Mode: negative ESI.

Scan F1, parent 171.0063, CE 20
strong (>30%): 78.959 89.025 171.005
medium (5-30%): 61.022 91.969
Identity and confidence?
Ion C3H8O6P-, likely [M-H]- of C3H9O6P; structure open. Confidence 0.92. Eluted at 4.7 min.
Chance of each structure for C3H9O6P [M-H]-: Glycerol 3-phosphate, O=P(O)(O)OCC(O)CO (0.30) | Glycerol 2-phosphate, O=P(O)(O)OC(CO)CO (0.06) | none of these (0.64)
Peak assignments: 78.959 O3P- | 89.025 C3H5O3- | 171.005 C3H8O6P- (precursor)

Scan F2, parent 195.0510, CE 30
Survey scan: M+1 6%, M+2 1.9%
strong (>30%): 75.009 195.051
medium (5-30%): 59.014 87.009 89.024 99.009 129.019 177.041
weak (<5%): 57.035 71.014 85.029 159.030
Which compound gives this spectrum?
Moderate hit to Gluconic acid, O=C(O)C(O)C(O)C(O)C(O)CO; C6H12O7 as [M-H]-. The formula is firmer than the structure. (Organic oxygen compounds > Organooxygen compounds). Eluted at 4.7 min.
Peak assignments: 57.035 C3H5O- | 59.014 C2H3O2- | 71.014 C3H3O2- | 75.009 C2H3O3- | 85.029 C4H5O2- | 87.009 C3H3O3- | 89.024 C3H5O3- | 99.009 C4H3O3- | 129.019 C5H5O4- | 159.030 C6H7O5- | 177.041 C6H9O6- | 195.051 C6H11O7- (precursor)

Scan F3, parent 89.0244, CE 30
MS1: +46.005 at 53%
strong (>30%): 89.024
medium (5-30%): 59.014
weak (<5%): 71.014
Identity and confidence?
Ion C3H5O3-, likely [M-H]- of C3H6O3; structure open. Class: Organooxygen compounds. Confidence 0.99. Eluted at 4.5 min.
Chance of each structure for C3H6O3 [M-H]-: Glyceraldehyde, O=CC(O)CO (0.35) | 3-hydroxypropionic acid, O=C(O)CCO (0.16) | Lactic acid, CC(O)C(=O)O (0.05) | none of these (0.44)
Peak assignments: 59.014 C2H3O2- | 71.014 C3H3O2- | 89.024 C3H5O3- (precursor)

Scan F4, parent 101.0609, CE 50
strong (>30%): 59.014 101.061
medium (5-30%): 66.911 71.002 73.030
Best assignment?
Ion C5H9O2-, likely [M-H]- of C5H10O2; structure open. Confidence 0.97. Eluted at 4.7 min.
Chance of each structure for C5H10O2 [M-H]-: Pivalic acid, CC(C)(C)C(=O)O (0.17) | 2-methylbutanoate, CCC(C)C(=O)O (0.11) | Ethyl propionate, CCOC(=O)CC (0.07) | isovalerate, CC(C)CC(=O)O (0.07) | none of these (0.58)
Peak assignments: 59.014 C2H3O2- | 73.030 C3H5O2- | 101.061 C5H9O2- (precursor)

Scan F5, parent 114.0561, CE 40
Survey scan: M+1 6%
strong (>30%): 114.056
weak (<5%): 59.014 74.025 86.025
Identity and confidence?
Composition C5H8NO2-; not identified further. Confidence 0.99. Eluted at 4.6 min.
Peak assignments: 59.014 C2H3O2- | 74.025 C2H4NO2- | 86.025 C3H4NO2- | 114.056 C5H8NO2- (precursor)

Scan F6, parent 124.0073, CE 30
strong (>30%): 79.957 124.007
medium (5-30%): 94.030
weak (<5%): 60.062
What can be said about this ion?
Ion C2H6NO3S-, likely [M-H]- of C2H7NO3S; structure open. Confidence 0.92. Eluted at 4.6 min.
Chance of each structure for C2H7NO3S [M-H]-: Taurine, NCCS(=O)(=O)O (0.48) | dimethylsulfamic acid, CN(C)S(=O)(=O)O (0.04) | none of these (0.48)

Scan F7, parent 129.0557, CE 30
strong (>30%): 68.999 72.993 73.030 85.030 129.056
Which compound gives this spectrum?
Ion C6H9O3-, likely [M-H]- of C6H10O3; structure open. Confidence 0.91. Eluted at 4.8 min.
Chance of each structure for C6H10O3 [M-H]-: 2-Oxohexanoic acid, CCCCC(=O)C(=O)O (0.28) | none of these (0.72)
Peak assignments: 68.999 C3HO2- | 72.993 C2HO3- | 73.030 C3H5O2- | 85.030 C4H5O2- | 129.056 C6H9O3- (precursor)

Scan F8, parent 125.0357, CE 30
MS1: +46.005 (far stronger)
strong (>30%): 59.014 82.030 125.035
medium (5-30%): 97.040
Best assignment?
Ion C5H5N2O2-, likely [M-H]- of C5H6N2O2; structure open. Confidence 0.98. Eluted at 4.6 min.
Peak assignments: 59.014 C2H3O2- | 82.030 C4H4NO- | 97.040 C4H5N2O- | 125.035 C5H5N2O2- (precursor)

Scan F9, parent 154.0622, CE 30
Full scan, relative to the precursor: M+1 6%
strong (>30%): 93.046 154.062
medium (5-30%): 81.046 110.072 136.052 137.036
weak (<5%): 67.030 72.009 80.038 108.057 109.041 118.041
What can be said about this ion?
[M-H]-, C6H9N3O2, c1(CC(N)C(=O)O)cnc[nH]1, histidine [level 2]. Eluted at 4.6 min.
Peak assignments: 67.030 C3H3N2- | 72.009 C2H2NO2- | 80.038 C4H4N2-• | 81.046 C4H5N2- (piece *Cc1cnc[nH]1) | 93.046 C5H5N2- | 108.057 C5H6N3- | 109.041 C5H5N2O- | 110.072 C5H8N3- | 118.041 C6H4N3- | 136.052 C6H6N3O- | 137.036 C6H5N2O2- | 154.062 C6H8N3O2- (precursor)

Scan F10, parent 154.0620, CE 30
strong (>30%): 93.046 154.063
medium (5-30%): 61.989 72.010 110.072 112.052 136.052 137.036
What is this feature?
Level 2: histidine | C6H9N3O2 | [M-H]- | NC(Cc1cnc[nH]1)C(=O)O. Eluted at 4.5 min.
Peak assignments: 72.010 C2H2NO2- | 93.046 C5H5N2- | 110.072 C5H8N3- | 136.052 C6H6N3O- | 137.036 C6H5N2O2- | 154.063 C6H8N3O2- (precursor)

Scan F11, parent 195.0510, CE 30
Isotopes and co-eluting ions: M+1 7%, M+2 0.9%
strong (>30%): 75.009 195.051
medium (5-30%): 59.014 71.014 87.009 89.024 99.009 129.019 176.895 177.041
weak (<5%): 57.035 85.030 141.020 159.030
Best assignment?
C6H12O7, [M-H]-: Gluconic acid or an isomer (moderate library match). O=C(O)C(O)C(O)C(O)C(O)CO. Belongs to Organic oxygen compounds > Organooxygen compounds. Eluted at 4.7 min.
Peak assignments: 57.035 C3H5O- | 59.014 C2H3O2- | 71.014 C3H3O2- | 75.009 C2H3O3- | 85.030 C4H5O2- | 87.009 C3H3O3- | 89.024 C3H5O3- | 99.009 C4H3O3- | 129.019 C5H5O4- | 141.020 C6H5O4- | 159.030 C6H7O5- | 177.041 C6H9O6- | 195.051 C6H11O7- (precursor)

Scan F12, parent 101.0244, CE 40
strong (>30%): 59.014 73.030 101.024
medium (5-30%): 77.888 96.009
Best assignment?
Composition C4H5O3-; not identified further. Confidence 0.99. Eluted at 4.6 min.
Peak assignments: 59.014 C2H3O2- | 73.030 C3H5O2- | 101.024 C4H5O3- (precursor)

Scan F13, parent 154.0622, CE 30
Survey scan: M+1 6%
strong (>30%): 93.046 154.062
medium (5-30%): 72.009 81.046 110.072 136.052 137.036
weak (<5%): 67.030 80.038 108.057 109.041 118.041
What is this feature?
Putatively histidine (C6H9N3O2, [M-H]-): C(c1cnc[nH]1)C(N)C(=O)O. Eluted at 4.8 min.
Peak assignments: 67.030 C3H3N2- | 72.009 C2H2NO2- | 80.038 C4H4N2-• | 81.046 C4H5N2- (piece *Cc1cnc[nH]1) | 93.046 C5H5N2- | 108.057 C5H6N3- | 109.041 C5H5N2O- | 110.072 C5H8N3- | 118.041 C6H4N3- | 136.052 C6H6N3O- | 137.036 C6H5N2O2- | 154.062 C6H8N3O2- (precursor)

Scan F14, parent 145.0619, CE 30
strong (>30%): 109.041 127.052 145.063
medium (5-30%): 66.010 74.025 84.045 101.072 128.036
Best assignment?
Level 2: Glutamine | C5H10N2O3 | [M-H]- | NC(=O)CCC(N)C(=O)O. Eluted at 4.7 min.
Peak assignments: 74.025 C2H4NO2- glycinate | 84.045 C4H6NO- | 101.072 C4H9N2O- | 109.041 C5H5N2O- | 127.052 C5H7N2O2- | 128.036 C5H6NO3- | 145.063 C5H9N2O3- (precursor)

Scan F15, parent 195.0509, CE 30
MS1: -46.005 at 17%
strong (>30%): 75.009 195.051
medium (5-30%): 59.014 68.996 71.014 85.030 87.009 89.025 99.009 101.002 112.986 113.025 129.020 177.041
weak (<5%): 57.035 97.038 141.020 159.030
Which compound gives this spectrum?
Formula C6H12O7, ion [M-H]-. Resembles Gluconic acid (O=C(O)C(O)C(O)C(O)C(O)CO) but not peak for peak; possibly an isomer. Eluted at 4.5 min.
Peak assignments: 57.035 C3H5O- | 59.014 C2H3O2- | 71.014 C3H3O2- | 75.009 C2H3O3- | 85.030 C4H5O2- | 87.009 C3H3O3- | 89.025 C3H5O3- | 99.009 C4H3O3- | 129.020 C5H5O4- | 159.030 C6H7O5- | 177.041 C6H9O6- | 195.051 C6H11O7- (precursor)

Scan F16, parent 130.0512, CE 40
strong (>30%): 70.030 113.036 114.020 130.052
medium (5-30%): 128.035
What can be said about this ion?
Composition C5H8NO3-; not identified further. Confidence 0.98. Eluted at 4.7 min.
Peak assignments: 70.030 C3H4NO- | 114.020 C4H4NO3- | 130.052 C5H8NO3- (precursor)

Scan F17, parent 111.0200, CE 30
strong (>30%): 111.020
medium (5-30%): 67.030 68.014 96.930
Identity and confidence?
Ion C4H3N2O2-, likely [M-H]- of C4H4N2O2; structure open. Confidence 0.98. Eluted at 4.7 min.
Chance of each structure for C4H4N2O2 [M-H]-: Uracil, O=c1cc[nH]c(=O)[nH]1 (0.36) | 4-hydroxy-1H-pyrimidin-6-one, O=c1cc(O)nc[nH]1 (0.09) | O=C1C=CC(=NO)N1 (0.05) | none of these (0.50)
Peak assignments: 67.030 C3H3N2- | 68.014 C3H2NO- | 111.020 C4H3N2O2- (precursor)

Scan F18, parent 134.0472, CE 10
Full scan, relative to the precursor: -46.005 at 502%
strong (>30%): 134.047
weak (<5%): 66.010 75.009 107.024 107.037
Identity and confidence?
Composition C5H4N5-; not identified further. Confidence 1.00. Eluted at 4.7 min.
Peak assignments: 107.037 C4H3N4- | 134.047 C5H4N5- (precursor)

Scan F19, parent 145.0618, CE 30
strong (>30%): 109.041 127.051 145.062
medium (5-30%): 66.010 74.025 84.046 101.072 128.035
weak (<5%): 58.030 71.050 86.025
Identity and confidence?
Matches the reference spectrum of Glutamine. Formula C5H10N2O3, ion [M-H]-, structure NC(=O)CCC(N)C(=O)O. Belongs to Organic acids and derivatives > Carboxylic acids and derivatives. Eluted at 4.5 min.
Peak assignments: 74.025 C2H4NO2- glycinate | 84.046 C4H6NO- | 101.072 C4H9N2O- | 109.041 C5H5N2O- | 127.051 C5H7N2O2- | 128.035 C5H6NO3- | 145.062 C5H9N2O3- (precursor)

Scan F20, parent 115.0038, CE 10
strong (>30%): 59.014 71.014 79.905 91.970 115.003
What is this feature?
Composition C4H3O4-; not identified further. Confidence 1.00. Eluted at 4.7 min.
Peak assignments: 59.014 C2H3O2- | 71.014 C3H3O2- | 115.003 C4H3O4- (precursor)

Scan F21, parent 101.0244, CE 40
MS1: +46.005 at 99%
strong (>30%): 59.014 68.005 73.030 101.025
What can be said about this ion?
Composition C4H5O3-; not identified further. Confidence 0.99. Eluted at 4.7 min.
Peak assignments: 59.014 C2H3O2- | 73.030 C3H5O2- | 101.025 C4H5O3- (precursor)

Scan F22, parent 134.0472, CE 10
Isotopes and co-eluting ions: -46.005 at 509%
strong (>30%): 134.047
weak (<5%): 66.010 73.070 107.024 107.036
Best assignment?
Composition C5H4N5-; not identified further. Confidence 1.00. Eluted at 4.6 min.
Peak assignments: 107.036 C4H3N4- | 134.047 C5H4N5- (precursor)

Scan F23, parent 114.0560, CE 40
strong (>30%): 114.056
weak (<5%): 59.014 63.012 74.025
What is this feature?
Composition C5H8NO2-; not identified further. Confidence 0.99. Eluted at 4.5 min.
Peak assignments: 59.014 C2H3O2- | 63.012 C4HN-• | 74.025 C2H4NO2- | 114.056 C5H8NO2- (precursor)

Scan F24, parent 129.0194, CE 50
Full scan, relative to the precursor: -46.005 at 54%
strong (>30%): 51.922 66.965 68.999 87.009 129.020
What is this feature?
Composition C5H5O4-; not identified further. Confidence 0.97. Eluted at 4.8 min.
Peak assignments: 68.999 C3HO2- | 87.009 C3H3O3- | 129.020 C5H5O4- (precursor)

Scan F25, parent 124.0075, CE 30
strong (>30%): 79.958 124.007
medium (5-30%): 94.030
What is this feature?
Best structure, with high confidence: Taurine, NCCS(=O)(=O)O (C2H7NO3S, [M-H]-). Confidence 0.93. Eluted at 4.7 min.
Chance of each structure for C2H7NO3S [M-H]-: Taurine, NCCS(=O)(=O)O (0.93) | dimethylsulfamic acid, CN(C)S(=O)(=O)O (0.04) | none of these (0.03)

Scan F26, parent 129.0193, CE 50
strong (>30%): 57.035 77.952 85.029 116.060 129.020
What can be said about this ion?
Ion C5H5O4-, likely [M-H]- of C5H6O4; structure open. Confidence 0.97. Eluted at 4.7 min.
Chance of each structure for C5H6O4 [M-H]-: Acetylpyruvic acid, CC(=O)CC(=O)C(=O)O (0.34) | 2-formyl-3-oxobutanoic acid, CC(=O)C(C=O)C(=O)O (0.08) | 2,5-dioxopentanoic acid, O=CCCC(=O)C(=O)O (0.07) | O=C1CCC(C(=O)O)O1 (0.07) | Monomethyl fumarate, COC(=O)C=CC(=O)O (0.06) | none of these (0.38)
Peak assignments: 57.035 C3H5O- | 85.029 C4H5O2- | 129.020 C5H5O4- (precursor)

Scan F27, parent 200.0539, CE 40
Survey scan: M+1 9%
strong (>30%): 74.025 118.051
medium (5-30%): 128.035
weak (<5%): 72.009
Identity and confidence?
Composition C6H11NNaO5-; not identified further. Another ion of the same compound would help confirm this. Confidence 0.96. Eluted at 4.5 min.
Peak assignments: 72.009 C2H2NO2- | 74.025 C2H4NO2- | 118.051 C4H8NO3- | 128.035 C5H6NO3-

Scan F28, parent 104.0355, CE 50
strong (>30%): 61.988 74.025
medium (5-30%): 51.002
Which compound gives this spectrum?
Composition C3H6NO3-; not identified further. Confidence 0.92. Eluted at 4.6 min.
Peak assignments: 74.025 C2H4NO2-

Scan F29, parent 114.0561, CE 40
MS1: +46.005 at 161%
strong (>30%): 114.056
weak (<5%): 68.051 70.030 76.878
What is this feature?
Composition C5H8NO2-; not identified further. Confidence 0.99. Eluted at 4.8 min.
Peak assignments: 68.051 C4H6N- | 70.030 C3H4NO- | 114.056 C5H8NO2- (precursor)

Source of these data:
Mass spectrometer: Thermo Orbitrap Exploris 120
Run type: pooled QC
Sample: chromatography: HILIC; Atlantis Premier BEH Z-HILIC Column (2.1 × 100 mm, 1.7 μm); material: Tumor cells
Data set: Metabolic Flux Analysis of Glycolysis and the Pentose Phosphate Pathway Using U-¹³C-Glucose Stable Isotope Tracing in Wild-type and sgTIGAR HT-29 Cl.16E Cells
